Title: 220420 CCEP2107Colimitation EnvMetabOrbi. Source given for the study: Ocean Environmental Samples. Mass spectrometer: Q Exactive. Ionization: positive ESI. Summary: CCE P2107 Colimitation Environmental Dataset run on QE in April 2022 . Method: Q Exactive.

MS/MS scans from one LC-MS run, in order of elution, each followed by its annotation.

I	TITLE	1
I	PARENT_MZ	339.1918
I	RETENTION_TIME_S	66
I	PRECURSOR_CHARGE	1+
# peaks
339.193 / 1.000 (precursor)
204.139 / 0.289 (C13H18NO+ (C4H9NO4 lost))
105.070 / 0.245 (C8H9+)
187.112 / 0.170 (C13H15O+ (C4H12N2O4 lost))
145.101 / 0.113
159.117 / 0.096 (C12H15+ (C5H12N2O5 lost))
118.050 / 0.050 (C4H8NO3+)
322.133 / 0.033
321.146 / 0.031
157.102 / 0.027 (C12H13+ (C5H14N2O5 lost))
-> C17H27N2O5+ fits the precursor and fragments; [M+H]+ of C17H26N2O5. Structure not assigned.

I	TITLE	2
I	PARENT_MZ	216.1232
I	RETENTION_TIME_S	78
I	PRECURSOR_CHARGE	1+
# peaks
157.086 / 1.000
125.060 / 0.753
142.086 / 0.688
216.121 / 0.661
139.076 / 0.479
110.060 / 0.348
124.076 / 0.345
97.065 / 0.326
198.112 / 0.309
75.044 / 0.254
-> Unknown.

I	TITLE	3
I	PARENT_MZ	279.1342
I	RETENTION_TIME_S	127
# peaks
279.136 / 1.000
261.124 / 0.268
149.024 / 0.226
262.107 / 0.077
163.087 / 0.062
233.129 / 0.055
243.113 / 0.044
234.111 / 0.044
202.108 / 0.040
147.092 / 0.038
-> Unknown.

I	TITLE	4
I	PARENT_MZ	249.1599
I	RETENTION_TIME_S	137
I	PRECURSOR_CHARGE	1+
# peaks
127.075 / 1.000 (C7H11O2+ (C7H10N2 lost))
231.149 / 0.785 (C14H19N2O+ (H2O lost))
231.114 / 0.247
214.123 / 0.060 (C14H16NO+ (H2O + NH3 lost))
203.119 / 0.059 (C12H15N2O+ (C2H6O lost))
204.124 / 0.043
-> Ion formula C14H21N2O2+; adduct and structure open.

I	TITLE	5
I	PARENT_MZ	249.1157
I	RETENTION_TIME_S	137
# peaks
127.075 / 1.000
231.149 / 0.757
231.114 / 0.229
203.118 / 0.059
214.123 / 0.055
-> Not annotated.

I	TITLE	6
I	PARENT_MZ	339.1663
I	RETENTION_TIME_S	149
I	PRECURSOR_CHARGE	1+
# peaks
339.165 / 1.000 (precursor)
226.082 / 0.539 (C9H12N3O4+ (C6H11NO lost))
277.166 / 0.129 (C14H21N4O2+ (CH2O3 lost))
267.182 / 0.113 (C13H23N4O2+ (C2O3 lost))
321.152 / 0.100
209.056 / 0.086 (C9H9N2O4+ (C6H14N2O lost))
249.171 / 0.055 (C13H21N4O+ (C2H2O4 lost))
322.133 / 0.044
153.066 / 0.042 (C7H9N2O2+ (C8H14N2O3 lost))
154.097 / 0.039 (C7H12N3O+ (C8H11NO4 lost))
-> Tentative composition C15H23N4O5+.

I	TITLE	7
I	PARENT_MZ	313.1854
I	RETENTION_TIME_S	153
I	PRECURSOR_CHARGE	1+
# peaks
89.060 / 1.000 (C4H9O2+)
101.060 / 0.756 (C5H9O2+)
313.186 / 0.632 (precursor)
145.086 / 0.394
133.086 / 0.386
296.114 / 0.265
295.128 / 0.204
278.103 / 0.146
250.106 / 0.115
296.151 / 0.096
-> Likely formula C13H28O8 ([M+H]+, ion C13H29O8+). Class: Glycerolipids.

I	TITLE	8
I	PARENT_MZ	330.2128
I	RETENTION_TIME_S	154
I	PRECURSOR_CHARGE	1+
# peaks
89.060 / 1.000 (C4H9O2+)
313.186 / 0.786 (C13H29O8+ (NH3 lost))
101.060 / 0.601 (C5H9O2+)
133.086 / 0.513
145.086 / 0.500
207.123 / 0.168
151.097 / 0.147 (C6H15O4+ (C7H17NO4 lost))
87.044 / 0.135 (C4H7O2+)
295.118 / 0.131
313.128 / 0.125
-> Likely formula C13H28O8 ([M+NH4]+, ion C13H32NO8+). Class: Glycerolipids.
Structure candidates for C13H28O8 [M+NH4]+, most likely first: OCCOCCOCCOCC(O)COCCOCCO (in silico) (0.07); OCCOCCOCCOCCOCC(O)COCCO (in silico) (0.04); pentaerythritol ethoxylate (3/4 EO/OH), OCCOCC(COCCO)(COCCO)COCCO (0.03); other (0.86)

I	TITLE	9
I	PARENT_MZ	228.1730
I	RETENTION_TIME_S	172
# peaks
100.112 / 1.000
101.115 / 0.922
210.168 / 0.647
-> Not annotated.

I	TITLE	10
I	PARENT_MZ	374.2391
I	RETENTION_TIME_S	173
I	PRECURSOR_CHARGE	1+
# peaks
89.060 / 1.000 (C4H9O2+)
133.086 / 0.600
357.212 / 0.448 (C15H33O9+ (NH3 lost))
101.060 / 0.394 (C5H9O2+)
145.086 / 0.382
374.234 / 0.158
207.123 / 0.097
151.097 / 0.087 (C6H15O4+)
163.097 / 0.085 (C7H15O4+)
321.133 / 0.083
-> Likely formula C15H32O9 ([M+NH4]+, ion C15H36NO9+). Class: Glycerolipids.

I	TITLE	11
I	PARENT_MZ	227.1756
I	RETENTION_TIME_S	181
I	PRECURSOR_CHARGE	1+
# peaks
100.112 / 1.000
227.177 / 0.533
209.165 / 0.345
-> No annotation.

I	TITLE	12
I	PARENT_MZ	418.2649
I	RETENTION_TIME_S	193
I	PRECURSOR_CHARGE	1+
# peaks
89.060 / 1.000 (C4H9O2+)
133.086 / 0.919
401.238 / 0.355 (C17H37O10+ (NH3 lost))
145.086 / 0.270
101.060 / 0.242 (C5H9O2+)
177.112 / 0.113 (C8H17O4+)
195.123 / 0.088 (C8H19O5+)
87.044 / 0.088 (C4H7O2+)
189.112 / 0.065 (C9H17O4+)
207.123 / 0.055 (C9H19O5+)
-> Likely formula C17H36O10 ([M+NH4]+, ion C17H40NO10+). Class: Glycerolipids.
Structure candidates for C17H36O10 [M+NH4]+, most likely first: OCCOCCOCCOCCOCCOCC(O)COCCOCCO (in silico) (0.08); OCCOCCOCCOCCOCC(O)COCCOCCOCCO (in silico) (0.07); other (0.85)

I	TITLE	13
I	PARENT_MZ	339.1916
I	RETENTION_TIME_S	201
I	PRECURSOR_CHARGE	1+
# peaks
204.139 / 1.000 (C13H18NO+ (C4H9NO4 lost))
105.070 / 0.976 (C8H9+)
187.112 / 0.799 (C13H15O+ (C4H12N2O4 lost))
339.194 / 0.753 (precursor)
145.101 / 0.575
159.117 / 0.491 (C12H15+ (C5H12N2O5 lost))
321.144 / 0.325
322.130 / 0.311
118.050 / 0.265 (C4H8NO3+)
304.117 / 0.192
-> Formula C17H26N2O5 ([M+H]+), rings plus double bonds: 6. No structure assigned.

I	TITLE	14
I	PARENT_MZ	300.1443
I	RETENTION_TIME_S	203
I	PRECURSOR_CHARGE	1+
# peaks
282.134 / 1.000 (C14H20NO5+ (H2O lost))
222.113 / 0.542 (C12H16NO3+ (C2H6O3 lost))
283.117 / 0.404
265.107 / 0.371 (C14H17O5+ (H2O + NH3 lost))
254.139 / 0.251 (C13H20NO4+ (CH2O2 lost))
264.124 / 0.242 (C14H18NO4+ (2 H2O lost))
247.097 / 0.196 (C14H15O4+ (2 H2O + NH3 lost))
219.102 / 0.184 (C13H15O3+ (CH7NO3 lost))
237.111 / 0.165
247.133 / 0.141
-> Ion formula C14H22NO6+; adduct and structure open.

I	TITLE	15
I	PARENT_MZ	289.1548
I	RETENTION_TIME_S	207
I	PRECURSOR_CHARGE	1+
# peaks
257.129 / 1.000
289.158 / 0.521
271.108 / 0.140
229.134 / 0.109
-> No confident match or formula.

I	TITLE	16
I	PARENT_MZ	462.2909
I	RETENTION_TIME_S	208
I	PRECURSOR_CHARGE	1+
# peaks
89.060 / 1.000 (C4H9O2+)
133.086 / 0.906
445.264 / 0.233 (C19H41O11+ (NH3 lost))
145.086 / 0.231
101.060 / 0.181
177.112 / 0.120 (C8H17O4+)
87.044 / 0.097 (C4H7O2+)
195.123 / 0.071
189.112 / 0.067
251.149 / 0.045
-> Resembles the [M+NH4]+ spectrum of undecaethylene glycol (OCCOCCOCCOCCOCCOCCOCCOCCOCCOCCOCCO, m/z 520.3328); the precursor differs by -C3H6O. Likely C19H40O11, observed as [M+NH4]+. The link is tentative.

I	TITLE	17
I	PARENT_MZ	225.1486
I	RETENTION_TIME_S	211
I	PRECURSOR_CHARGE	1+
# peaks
95.086 / 1.000 (C7H11+ (C6H10O3 lost))
81.070 / 0.899 (C6H9+ (C7H12O3 lost))
109.101 / 0.530 (C8H13+ (C5H8O3 lost))
107.086 / 0.384 (C8H11+ (C5H10O3 lost))
93.070 / 0.332 (C7H9+ (C6H12O3 lost))
133.101 / 0.283
121.101 / 0.273
85.065 / 0.266 (C5H9O+ (C8H12O2 lost))
79.054 / 0.257 (C6H7+ (C7H14O3 lost))
189.164 / 0.248
-> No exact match. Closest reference: Brassylic acid, O=C(O)CCCCCCCCCCCC(=O)O ([M+H-H2O]+ 227.1642), shifted by -2.0157 (-H2). That gives C13H21O3+. The formula is firmer than the structure.

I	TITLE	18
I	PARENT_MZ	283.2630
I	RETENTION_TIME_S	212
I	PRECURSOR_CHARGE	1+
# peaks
95.086 / 1.000 (C7H11+ (C11H24O2 lost))
81.070 / 0.791 (C6H9+)
109.101 / 0.595 (C8H13+ (C10H22O2 lost))
283.263 / 0.445 (precursor)
83.086 / 0.377 (C6H11+)
121.101 / 0.375
135.117 / 0.329 (C10H15+ (C8H20O2 lost))
97.101 / 0.270 (C7H13+ (C11H22O2 lost))
123.117 / 0.253 (C9H15+ (C9H20O2 lost))
93.070 / 0.228 (C7H9+ (C11H26O2 lost))
-> C18H34O2, [M+H]+: FA 18:1 or an isomer (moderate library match). The chain is known only by its carbons and double bonds.

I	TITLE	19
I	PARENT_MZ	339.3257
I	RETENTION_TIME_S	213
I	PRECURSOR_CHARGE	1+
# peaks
95.086 / 1.000 (C7H11+)
81.070 / 0.802 (C6H9+)
109.101 / 0.614 (C8H13+)
105.070 / 0.603 (C8H9+)
204.138 / 0.470
83.086 / 0.448 (C6H11+)
97.101 / 0.415 (C7H13+)
187.112 / 0.398
121.101 / 0.371
339.326 / 0.363 (precursor)
-> Likely formula C22H42O2 ([M+H]+, ion C22H43O2+).

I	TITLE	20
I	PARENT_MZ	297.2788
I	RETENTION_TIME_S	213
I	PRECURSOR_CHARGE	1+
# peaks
95.086 / 1.000 (C7H11+)
81.070 / 0.796 (C6H9+)
109.101 / 0.636 (C8H13+ (C11H24O2 lost))
297.279 / 0.413 (precursor)
83.086 / 0.407 (C6H11+)
121.101 / 0.399
97.101 / 0.346 (C7H13+)
135.117 / 0.340 (C10H15+ (C9H22O2 lost))
123.117 / 0.291 (C9H15+ (C10H22O2 lost))
93.070 / 0.229 (C7H9+)
-> Ion formula C19H37O2+; adduct and structure open.

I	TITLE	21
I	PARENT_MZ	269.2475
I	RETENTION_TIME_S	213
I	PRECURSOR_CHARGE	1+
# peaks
95.086 / 1.000 (C7H11+ (C10H22O2 lost))
81.070 / 0.813 (C6H9+ (C11H24O2 lost))
109.101 / 0.490 (C8H13+ (C9H20O2 lost))
269.248 / 0.466 (precursor)
121.101 / 0.377
135.117 / 0.335 (C10H15+ (C7H18O2 lost))
252.123 / 0.315
83.086 / 0.306 (C6H11+ (C11H22O2 lost))
93.070 / 0.256 (C7H9+ (C10H24O2 lost))
97.101 / 0.230 (C7H13+ (C10H20O2 lost))
-> Likely formula C17H32O2 ([M+H]+, ion C17H33O2+).

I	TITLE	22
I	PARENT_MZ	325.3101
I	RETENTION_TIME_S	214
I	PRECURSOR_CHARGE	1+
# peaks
95.086 / 1.000 (C7H11+)
81.070 / 0.878 (C6H9+)
109.101 / 0.567 (C8H13+)
83.086 / 0.437 (C6H11+)
97.101 / 0.400 (C7H13+)
325.310 / 0.373 (precursor)
121.101 / 0.358
275.103 / 0.328
135.117 / 0.313 (C10H15+ (C11H26O2 lost))
307.128 / 0.297
-> Ion formula C21H41O2+; adduct and structure open.

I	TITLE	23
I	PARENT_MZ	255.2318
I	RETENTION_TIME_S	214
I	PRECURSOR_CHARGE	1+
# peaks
81.070 / 1.000 (C6H9+ (C10H22O2 lost))
95.086 / 0.980 (C7H11+ (C9H20O2 lost))
255.232 / 0.587 (precursor)
109.101 / 0.534 (C8H13+ (C8H18O2 lost))
121.101 / 0.469
135.117 / 0.403 (C10H15+ (C6H16O2 lost))
123.117 / 0.372 (C9H15+ (C7H16O2 lost))
83.086 / 0.326 (C6H11+ (C10H20O2 lost))
93.070 / 0.326 (C7H9+ (C9H22O2 lost))
107.086 / 0.273 (C8H11+ (C8H20O2 lost))
-> Ion formula C16H31O2+; adduct and structure open.

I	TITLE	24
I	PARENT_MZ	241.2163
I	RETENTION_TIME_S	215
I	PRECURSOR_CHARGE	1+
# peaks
81.070 / 1.000 (C6H9+ (C9H20O2 lost))
95.086 / 0.950 (C7H11+ (C8H18O2 lost))
109.101 / 0.846 (C8H13+ (C7H16O2 lost))
121.101 / 0.745
177.091 / 0.693
135.117 / 0.526
241.217 / 0.498 (precursor)
107.086 / 0.479 (C8H11+ (C7H18O2 lost))
123.117 / 0.468 (C9H15+ (C6H14O2 lost))
93.070 / 0.450 (C7H9+ (C8H20O2 lost))
-> Ion formula C15H29O2+; adduct and structure open.
Structure candidates for C15H28O2 [M+H]+, most likely first: CC(C)(O)C1CCC2(C)CCCC(C)(O)C2C1 (0.09); Cyclonerodiol, CC(C)=CCCC(C)(O)C1CCC(C)(O)C1C (0.05); Citrantifidiol, CC(C)=CCCC1CCC(C)(O)C(C)C1(C)O (0.04); CC1CCC2C1CC(C(C)(C)O)CCC2(C)O (0.03); other (0.79)

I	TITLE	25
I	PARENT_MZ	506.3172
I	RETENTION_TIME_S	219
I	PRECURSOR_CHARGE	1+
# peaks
89.060 / 1.000 (C4H9O2+)
133.086 / 0.898
145.086 / 0.215
489.291 / 0.179 (C21H45O12+ (NH3 lost))
101.060 / 0.157
177.112 / 0.127 (C8H17O4+)
87.044 / 0.094 (C4H7O2+)
189.112 / 0.049
195.123 / 0.047
239.149 / 0.040
-> Level 3: related to the [M+NH4]+ ion of undecaethylene glycol, OCCOCCOCCOCCOCCOCCOCCOCCOCCOCCOCCO, with -CH2 (-14.0157 Da). That gives C21H44O12 ([M+NH4]+). The link is tentative.

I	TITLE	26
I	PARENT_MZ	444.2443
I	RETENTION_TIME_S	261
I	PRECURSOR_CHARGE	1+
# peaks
113.060 / 1.000 (C6H9O2+)
409.147 / 0.119
103.039 / 0.113 (C4H7O3+)
391.139 / 0.101
131.070 / 0.083 (C6H11O3+)
87.044 / 0.082 (C4H7O2+)
363.145 / 0.073
89.060 / 0.065 (C4H9O2+)
345.134 / 0.062
133.086 / 0.053
-> Likely formula C18H34O11 ([M+NH4]+, ion C18H38NO11+).

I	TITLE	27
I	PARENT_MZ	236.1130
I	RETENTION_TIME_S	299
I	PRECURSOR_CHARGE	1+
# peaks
159.065 / 1.000 (C7H11O4+ (C2H7NO2 lost))
176.107 / 0.632
100.076 / 0.223
117.070 / 0.046
218.117 / 0.040
-> Ion formula C9H18NO6+; adduct and structure open.

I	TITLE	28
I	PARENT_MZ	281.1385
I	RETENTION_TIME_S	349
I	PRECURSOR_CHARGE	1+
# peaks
221.117 / 1.000 (C13H17O3+ (C2H4O2 lost))
203.107 / 0.964 (C13H15O2+ (C2H6O3 lost))
177.091 / 0.771 (C11H13O2+ (C4H8O3 lost))
153.091 / 0.708 (C9H13O2+ (C6H8O3 lost))
281.138 / 0.689 (precursor)
263.128 / 0.598 (C15H19O4+ (H2O lost))
235.133 / 0.538 (C14H19O3+ (CH2O2 lost))
217.123 / 0.449 (C14H17O2+ (CH2O2 + H2O lost))
175.112 / 0.404 (C12H15O+ (C3H6O4 lost))
223.097 / 0.381 (C12H15O4+ (C3H6O lost))
-> Likely formula C15H20O5 ([M+H]+, ion C15H21O5+).

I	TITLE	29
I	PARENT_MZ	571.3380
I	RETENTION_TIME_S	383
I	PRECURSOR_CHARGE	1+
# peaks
527.348 / 1.000 (C31H47N2O5+ (CO2 lost))
571.338 / 0.264 (precursor)
178.123 / 0.126 (C11H16NO+)
509.337 / 0.098 (C31H45N2O4+ (CH2O3 lost))
150.091 / 0.094 (C9H12NO+)
133.065 / 0.090 (C9H9O+)
94.065 / 0.078 (C6H8N+)
96.081 / 0.065 (C6H10N+)
150.128 / 0.062 (C10H16N+)
105.070 / 0.059 (C8H9+)
-> Likely formula C32H46N2O7 ([M+H]+, ion C32H47N2O7+).

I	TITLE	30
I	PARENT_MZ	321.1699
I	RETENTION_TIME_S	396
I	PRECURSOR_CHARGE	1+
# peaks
321.169 / 1.000 (precursor)
303.158 / 0.637 (C18H23O4+ (H2O lost))
261.149 / 0.572 (C16H21O3+ (C2H4O2 lost))
257.153 / 0.320 (C17H21O2+ (CH2O2 + H2O lost))
275.164 / 0.306 (C17H23O3+ (CH2O2 lost))
285.148 / 0.296 (C18H21O3+ (2 H2O lost))
243.138 / 0.253 (C16H19O2+ (C2H6O3 lost))
177.091 / 0.236 (C11H13O2+ (C7H12O3 lost))
217.123 / 0.179 (C14H17O2+ (C4H8O3 lost))
215.144 / 0.177 (C15H19O+ (C3H6O4 lost))
-> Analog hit: artemisinin | CC1CCC2C(C)C(=O)OC3OC4(C)CCC1C32OO4 | [M+H-H2O]+ | delta +56.0262 | +C3H4O. That gives C18H25O5+. The scaffold is a hypothesis.
